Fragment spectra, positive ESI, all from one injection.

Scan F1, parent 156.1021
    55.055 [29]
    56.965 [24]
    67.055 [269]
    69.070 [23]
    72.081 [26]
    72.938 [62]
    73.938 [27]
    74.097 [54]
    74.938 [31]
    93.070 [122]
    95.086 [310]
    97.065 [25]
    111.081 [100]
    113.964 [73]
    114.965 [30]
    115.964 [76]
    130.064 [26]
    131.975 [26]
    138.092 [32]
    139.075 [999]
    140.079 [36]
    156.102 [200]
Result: The ion is C8H14NO2+. Estimated probability 0.99. It comes off at 2.0 min.
Peaks: 156.102 = precursor; 139.075 = C8H11O2+ (NH3 lost); 111.081 = C7H11O+ (CH3NO lost); 95.086 = C7H11+ (CH3NO2 lost); 93.070 = C7H9+ (CH5NO2 lost); 74.097 = C4H12N+ (C4H2O2 lost); 67.055 = C5H7+ (C3H7NO2 lost)

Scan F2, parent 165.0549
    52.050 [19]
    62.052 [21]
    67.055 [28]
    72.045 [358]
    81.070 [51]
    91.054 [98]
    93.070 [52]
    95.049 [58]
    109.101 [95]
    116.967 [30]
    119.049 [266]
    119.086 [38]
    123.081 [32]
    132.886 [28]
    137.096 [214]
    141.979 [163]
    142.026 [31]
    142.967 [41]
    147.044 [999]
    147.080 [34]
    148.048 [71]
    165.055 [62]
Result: The ion is C9H9O3+. Class: Cinnamic acids and derivatives. Estimated probability 1.00. It comes off at 2.5 min.
Peaks: 165.055 = precursor; 147.044 = C9H7O2+ (H2O lost); 119.049 = C8H7O+ (CH2O2 lost); 95.049 = C6H7O+ (C3H2O2 lost); 93.070 = C7H9+ (C2O3 lost); 91.054 = C7H7+ (C2H2O3 lost); 81.070 = C6H9+ (C3O3 lost)

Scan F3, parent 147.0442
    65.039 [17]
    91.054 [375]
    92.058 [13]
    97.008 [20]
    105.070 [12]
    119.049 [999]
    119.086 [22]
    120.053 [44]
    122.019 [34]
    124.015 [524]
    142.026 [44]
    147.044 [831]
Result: The ion is C9H7O2+. Estimated probability 1.00. It comes off at 2.5 min.
Peaks: 147.044 = precursor; 119.049 = C8H7O+ (CO lost); 91.054 = C7H7+ (C2O2 lost)

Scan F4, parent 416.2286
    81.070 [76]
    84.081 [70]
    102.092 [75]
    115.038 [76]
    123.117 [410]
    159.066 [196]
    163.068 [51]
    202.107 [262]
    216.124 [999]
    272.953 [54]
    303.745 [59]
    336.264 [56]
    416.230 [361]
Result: Likely formula C20H33NO8 ([M+H]+, ion C20H34NO8+). Estimated probability 0.92. It comes off at 2.6 min.
Peaks: 416.230 = precursor; 216.124 = C10H18NO4+; 202.107 = C9H16NO4+; 159.066 = C7H11O4+; 123.117 = C9H15+; 115.038 = C5H7O3+; 102.092 = C5H12NO+; 84.081 = C5H10N+; 81.070 = C6H9+

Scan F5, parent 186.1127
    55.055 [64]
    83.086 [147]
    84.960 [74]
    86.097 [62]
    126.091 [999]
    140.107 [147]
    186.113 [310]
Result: Likely formula C9H15NO3 ([M+H]+, ion C9H16NO3+). Estimated probability 0.92. It comes off at 2.6 min.
Peaks: 186.113 = precursor; 140.107 = C8H14NO+ (CH2O2 lost); 126.091 = C7H12NO+ (C2H4O2 lost); 86.097 = C5H12N+ (C4H4O3 lost); 83.086 = C6H11+ (C3H5NO3 lost); 55.055 = C4H7+ (C5H9NO3 lost)

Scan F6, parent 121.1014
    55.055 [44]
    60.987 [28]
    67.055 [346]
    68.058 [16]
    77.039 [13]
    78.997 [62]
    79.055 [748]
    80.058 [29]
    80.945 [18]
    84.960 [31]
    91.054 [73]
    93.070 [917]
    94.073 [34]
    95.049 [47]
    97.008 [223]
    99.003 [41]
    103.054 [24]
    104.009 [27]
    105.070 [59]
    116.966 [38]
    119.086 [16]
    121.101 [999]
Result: The ion is C9H13+. Estimated probability 1.00. It comes off at 2.6 min.
Peaks: 121.101 = precursor; 105.070 = C8H9+ (CH4 lost); 93.070 = C7H9+ (C2H4 lost); 91.054 = C7H7+ (C2H6 lost); 79.055 = C6H7+ (C3H6 lost); 67.055 = C5H7+ (C4H6 lost); 55.055 = C4H7+ (C5H6 lost)

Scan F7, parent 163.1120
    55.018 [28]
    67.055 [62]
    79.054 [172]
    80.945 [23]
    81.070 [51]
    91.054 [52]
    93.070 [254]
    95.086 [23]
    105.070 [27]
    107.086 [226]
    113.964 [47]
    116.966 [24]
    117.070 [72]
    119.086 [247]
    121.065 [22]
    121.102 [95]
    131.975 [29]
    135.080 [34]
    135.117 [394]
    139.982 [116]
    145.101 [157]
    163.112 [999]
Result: The ion is C11H15O+. Estimated probability 1.00. It comes off at 2.6 min.
Peaks: 163.112 = precursor; 145.101 = C11H13+ (H2O lost); 135.117 = C10H15+ (CO lost); 135.080 = C9H11O+ (C2H4 lost); 121.102 = C9H13+ (C2H2O lost); 121.065 = C8H9O+ (C3H6 lost); 119.086 = C9H11+ (C2H4O lost); 117.070 = C9H9+ (C2H6O lost); 107.086 = C8H11+ (C3H4O lost); 105.070 = C8H9+ (C3H6O lost); 95.086 = C7H11+ (C4H4O lost); 93.070 = C7H9+ (C4H6O lost); 91.054 = C7H7+ (C4H8O lost); 81.070 = C6H9+ (C5H6O lost); 79.054 = C6H7+ (C5H8O lost); 67.055 = C5H7+ (C6H8O lost); 55.018 = C3H3O+ (C8H12 lost)

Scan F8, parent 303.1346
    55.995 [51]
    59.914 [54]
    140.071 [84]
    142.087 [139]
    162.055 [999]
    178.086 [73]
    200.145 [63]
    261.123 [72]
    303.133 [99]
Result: The ion is C16H19N2O4+. Estimated probability 0.99. It comes off at 2.7 min.
Peaks: 303.133 = precursor; 261.123 = C14H17N2O3+ (C2H2O lost); 178.086 = C10H12NO2+ (C6H7NO2 lost); 162.055 = C9H8NO2+ (C7H11NO2 lost); 142.087 = C7H12NO2+ (C9H7NO2 lost); 140.071 = C7H10NO2+ (C9H9NO2 lost)

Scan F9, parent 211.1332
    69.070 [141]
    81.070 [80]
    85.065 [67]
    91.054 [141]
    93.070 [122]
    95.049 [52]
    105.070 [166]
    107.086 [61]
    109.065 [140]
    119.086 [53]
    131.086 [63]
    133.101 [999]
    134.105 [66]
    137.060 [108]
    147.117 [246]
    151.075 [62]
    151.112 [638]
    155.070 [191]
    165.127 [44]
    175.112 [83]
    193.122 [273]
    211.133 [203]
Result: [M+H]+, C12H18O3, CCC=CCC1C(=O)CCC1CC(=O)O, Jasmonic acid [level 2] A positional isomer or stereoisomer could give the same spectrum. It comes off at 2.7 min.
Peaks: 211.133 = precursor; 193.122 = C12H17O2+ (H2O lost); 175.112 = C12H15O+ (2 H2O lost); 165.127 = C11H17O+ (CH2O2 lost); 155.070 = C8H11O3+ (piece *CC1C(=O)CCC1CC(=O)O); 151.112 = C10H15O+ (piece *C1CCC(=O)C1CC=CCC); 151.075 = C9H11O2+ (C3H8O lost); 147.117 = C11H15+ (CH2O2 + H2O lost); 137.060 = C8H9O2+ (C4H10O lost); 133.101 = C10H13+ (C2H6O3 lost); 131.086 = C10H11+ (C2H8O3 lost); 119.086 = C9H11+ (C3H8O3 lost); 109.065 = C7H9O+ (C5H10O2 lost); 107.086 = C8H11+ (C4H8O3 lost); 105.070 = C8H9+ (C4H10O3 lost); 95.049 = C6H7O+ (C6H12O2 lost); 93.070 = C7H9+ (C5H10O3 lost); 91.054 = C7H7+ (C5H12O3 lost); 85.065 = C5H9O+ (C7H10O2 lost); 81.070 = C6H9+ (C6H10O3 lost); 69.070 = C5H9+ (piece *CC=CCC)

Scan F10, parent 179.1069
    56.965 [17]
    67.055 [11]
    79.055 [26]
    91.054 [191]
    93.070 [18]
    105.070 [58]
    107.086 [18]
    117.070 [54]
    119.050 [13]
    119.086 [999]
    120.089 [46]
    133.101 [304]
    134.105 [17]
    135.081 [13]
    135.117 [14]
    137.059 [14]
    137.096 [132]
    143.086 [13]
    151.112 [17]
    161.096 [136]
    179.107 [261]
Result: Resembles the [M+H-H2O]+ spectrum of 3-hydroxy-4,6-nonadienoic acid (CCC=CC=CC(O)CC(=O)O, m/z 153.0910); the precursor differs by +C2H2. Ion formula C11H15O2+. Reads as C2H2 more (two carbons and a double bond). The formula is firmer than the structure. It comes off at 2.7 min.
Peaks: 179.107 = precursor; 161.096 = C11H13O+ (H2O lost); 143.086 = C11H11+ (2 H2O lost); 137.096 = C9H13O+ (C2H2O lost); 137.059 = C8H9O2+ (C3H6 lost); 135.081 = C9H11O+ (C2H4O lost); 133.101 = C10H13+ (CH2O2 lost); 119.086 = C9H11+ (C2H4O2 lost); 117.070 = C9H9+ (C2H6O2 lost); 107.086 = C8H11+ (C3H4O2 lost); 105.070 = C8H9+ (C3H6O2 lost); 93.070 = C7H9+ (C4H6O2 lost); 91.054 = C7H7+ (C4H8O2 lost); 79.055 = C6H7+ (C5H8O2 lost); 67.055 = C5H7+ (C6H8O2 lost)

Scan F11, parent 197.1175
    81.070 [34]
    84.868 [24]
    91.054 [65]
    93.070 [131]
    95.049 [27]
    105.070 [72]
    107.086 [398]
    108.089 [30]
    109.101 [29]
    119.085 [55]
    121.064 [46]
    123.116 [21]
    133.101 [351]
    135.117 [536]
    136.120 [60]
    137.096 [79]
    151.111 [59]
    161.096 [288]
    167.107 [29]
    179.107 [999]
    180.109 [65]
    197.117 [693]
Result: Level 2: Loliolide | C11H16O3 | [M+H]+ | CC1(C)CC(O)CC2(C)OC(=O)C=C12. It comes off at 2.7 min.
Peaks: 197.117 = precursor; 179.107 = C11H15O2+ (H2O lost); 161.096 = C11H13O+ (2 H2O lost); 151.111 = C10H15O+ (CH2O2 lost); 137.096 = C9H13O+ (C2H4O2 lost); 135.117 = C10H15+ (CH2O3 lost); 133.101 = C10H13+ (CH2O2 + H2O lost); 121.064 = C8H9O+ (C3H8O2 lost); 119.085 = C9H11+ (C2H6O3 lost); 109.101 = C8H13+ (C3H4O3 lost); 107.086 = C8H11+ (C3H6O3 lost); 105.070 = C8H9+ (C3H8O3 lost); 95.049 = C6H7O+ (C5H10O2 lost); 93.070 = C7H9+ (C4H8O3 lost); 91.054 = C7H7+ (C4H10O3 lost); 81.070 = C6H9+ (C5H8O3 lost)

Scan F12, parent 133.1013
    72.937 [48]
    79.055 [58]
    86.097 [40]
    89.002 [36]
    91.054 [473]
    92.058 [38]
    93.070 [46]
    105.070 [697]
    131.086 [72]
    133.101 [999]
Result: The ion is C10H13+. May be an in-source fragment. Estimated probability 1.00. It comes off at 2.7 min.
Peaks: 133.101 = precursor; 105.070 = C8H9+ (C2H4 lost); 93.070 = C7H9+ (C3H4 lost); 91.054 = C7H7+ (C3H6 lost); 79.055 = C6H7+ (C4H6 lost)

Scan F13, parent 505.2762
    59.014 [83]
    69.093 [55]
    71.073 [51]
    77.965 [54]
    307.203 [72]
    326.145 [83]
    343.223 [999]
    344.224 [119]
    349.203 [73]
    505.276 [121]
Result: No confident match or formula. It comes off at 2.7 min.

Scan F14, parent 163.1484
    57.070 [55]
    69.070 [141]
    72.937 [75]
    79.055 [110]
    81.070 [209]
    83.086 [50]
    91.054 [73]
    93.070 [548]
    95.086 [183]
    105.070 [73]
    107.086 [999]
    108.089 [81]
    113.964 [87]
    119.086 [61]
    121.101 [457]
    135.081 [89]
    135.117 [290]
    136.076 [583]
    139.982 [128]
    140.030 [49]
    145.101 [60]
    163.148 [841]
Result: The ion is C12H19+. Estimated probability 1.00. It comes off at 2.8 min.
Peaks: 163.148 = precursor; 135.117 = C10H15+ (C2H4 lost); 121.101 = C9H13+ (C3H6 lost); 119.086 = C9H11+ (C3H8 lost); 107.086 = C8H11+ (C4H8 lost); 105.070 = C8H9+ (C4H10 lost); 95.086 = C7H11+ (C5H8 lost); 93.070 = C7H9+ (C5H10 lost); 91.054 = C7H7+ (C5H12 lost); 83.086 = C6H11+ (C6H8 lost); 81.070 = C6H9+ (C6H10 lost); 79.055 = C6H7+ (C6H12 lost); 69.070 = C5H9+ (C7H10 lost); 57.070 = C4H9+ (C8H10 lost)

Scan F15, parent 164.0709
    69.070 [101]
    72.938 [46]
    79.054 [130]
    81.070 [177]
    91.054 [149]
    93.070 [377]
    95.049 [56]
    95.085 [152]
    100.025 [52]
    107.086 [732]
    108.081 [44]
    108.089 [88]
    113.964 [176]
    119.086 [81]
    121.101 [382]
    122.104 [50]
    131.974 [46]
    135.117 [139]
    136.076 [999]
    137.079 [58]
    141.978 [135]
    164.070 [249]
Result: The ion is C9H10NO2+. Estimated probability 0.91. It comes off at 2.8 min.
Peaks: 164.070 = precursor; 136.076 = C8H10NO+ (CO lost); 108.081 = C7H10N+ (C2O2 lost); 95.049 = C6H7O+ (C3H3NO lost); 93.070 = C7H9+ (C2HNO2 lost); 91.054 = C7H7+ (C2H3NO2 lost); 81.070 = C6H9+ (C3HNO2 lost); 79.054 = C6H7+ (C3H3NO2 lost)
Candidates, with the chance of each: 0.11 Tyrosine, NC(Cc1ccc(O)cc1)C(=O)O as [M+H-H2O]+; 0.04 4-methyl-3a,7a-dihydroisoindole-1,3-dione, CC1=CC=CC2C(=O)NC(=O)C12 as [M+H]+; 0.85 not listed

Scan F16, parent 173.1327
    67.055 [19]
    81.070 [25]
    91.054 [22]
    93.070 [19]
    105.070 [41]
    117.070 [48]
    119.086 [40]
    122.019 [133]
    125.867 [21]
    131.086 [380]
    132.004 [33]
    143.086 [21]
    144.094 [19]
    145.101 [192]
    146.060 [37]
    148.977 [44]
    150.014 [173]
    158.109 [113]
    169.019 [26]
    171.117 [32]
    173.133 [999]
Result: The ion is C13H17+. Estimated probability 1.00. It comes off at 2.9 min.
Peaks: 173.133 = precursor; 158.109 = C12H14+•; 145.101 = C11H13+ (C2H4 lost); 143.086 = C11H11+ (C2H6 lost); 131.086 = C10H11+ (C3H6 lost); 119.086 = C9H11+ (C4H6 lost); 117.070 = C9H9+ (C4H8 lost); 105.070 = C8H9+ (C5H8 lost); 93.070 = C7H9+ (C6H8 lost); 91.054 = C7H7+ (C6H10 lost); 81.070 = C6H9+ (C7H8 lost); 67.055 = C5H7+ (C8H10 lost)
Candidates, with the chance of each: 0.10 4,6,7-trimethyl-1,2,3,4-tetrahydronaphthalen-1-ol, Cc1cc2c(cc1C)C(O)CCC2C as [M+H-H2O]+; 0.04 2,2,4,7-tetramethyl-1,3-dihydroinden-1-ol, Cc1ccc(C)c2c1CC(C)(C)C2O as [M+H-H2O]+; 0.03 1,1,6-Trimethyl-1,2-dihydronaphthalene, Cc1ccc2c(c1)C=CCC2(C)C as [M+H]+; 0.83 not listed

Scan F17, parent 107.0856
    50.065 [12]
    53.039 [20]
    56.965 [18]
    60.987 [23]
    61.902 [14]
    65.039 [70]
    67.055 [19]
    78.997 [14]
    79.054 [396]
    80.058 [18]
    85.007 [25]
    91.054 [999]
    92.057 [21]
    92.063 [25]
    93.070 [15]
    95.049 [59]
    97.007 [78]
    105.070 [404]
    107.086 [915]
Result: The ion is C8H11+. Estimated probability 1.00. It comes off at 2.9 min.
Peaks: 107.086 = precursor; 91.054 = C7H7+ (CH4 lost); 79.054 = C6H7+ (C2H4 lost); 65.039 = C5H5+ (C3H6 lost)

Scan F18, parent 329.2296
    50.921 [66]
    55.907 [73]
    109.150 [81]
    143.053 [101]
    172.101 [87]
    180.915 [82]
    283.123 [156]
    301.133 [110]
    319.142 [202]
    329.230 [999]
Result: Unknown. It comes off at 2.9 min.

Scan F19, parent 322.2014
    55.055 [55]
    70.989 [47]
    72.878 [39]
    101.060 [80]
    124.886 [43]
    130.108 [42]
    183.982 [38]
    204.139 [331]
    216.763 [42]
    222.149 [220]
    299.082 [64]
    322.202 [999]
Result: The ion is C18H28NO4+. Estimated probability 1.00. It comes off at 2.9 min.
Peaks: 322.202 = precursor; 222.149 = C13H20NO2+ (C5H8O2 lost); 204.139 = C13H18NO+ (C5H10O3 lost); 101.060 = C5H9O2+; 55.055 = C4H7+

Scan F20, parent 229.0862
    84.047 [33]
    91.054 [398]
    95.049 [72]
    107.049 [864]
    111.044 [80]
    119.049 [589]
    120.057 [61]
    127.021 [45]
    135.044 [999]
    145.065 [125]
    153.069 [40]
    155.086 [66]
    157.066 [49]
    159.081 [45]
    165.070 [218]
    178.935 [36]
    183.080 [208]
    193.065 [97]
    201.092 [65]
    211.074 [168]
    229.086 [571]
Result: The ion is C14H13O3+. Estimated probability 1.00. It comes off at 3.0 min.
Peaks: 229.086 = precursor; 201.092 = C13H13O2+ (CO lost); 193.065 = C14H9O+ (2 H2O lost); 183.080 = C13H11O+ (CH2O2 lost); 165.070 = C13H9+ (CH2O2 + H2O lost); 159.081 = C11H11O+ (C3H2O2 lost); 157.066 = C11H9O+ (C3H4O2 lost); 155.086 = C12H11+ (C2H2O3 lost); 153.069 = C12H9+ (C2H4O3 lost); 145.065 = C10H9O+ (C4H4O2 lost); 135.044 = C8H7O2+ (C6H6O lost); 119.049 = C8H7O+ (C6H6O2 lost); 111.044 = C6H7O2+ (C8H6O lost); 107.049 = C7H7O+ (C7H6O2 lost); 95.049 = C6H7O+ (C8H6O2 lost); 91.054 = C7H7+ (C7H6O3 lost)

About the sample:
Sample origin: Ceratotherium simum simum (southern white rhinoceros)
Instrument: Q Exactive
Study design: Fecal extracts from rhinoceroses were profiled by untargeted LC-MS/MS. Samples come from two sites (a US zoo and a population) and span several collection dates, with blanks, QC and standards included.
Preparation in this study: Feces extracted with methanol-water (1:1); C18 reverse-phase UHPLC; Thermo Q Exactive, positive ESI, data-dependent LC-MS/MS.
Health: healthy
Method: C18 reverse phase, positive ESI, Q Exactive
Extract: methanol-water (1:1)
Material: feces
Sex: female
Project: SD Zoo - Rhino fecal samples 2019
MassIVE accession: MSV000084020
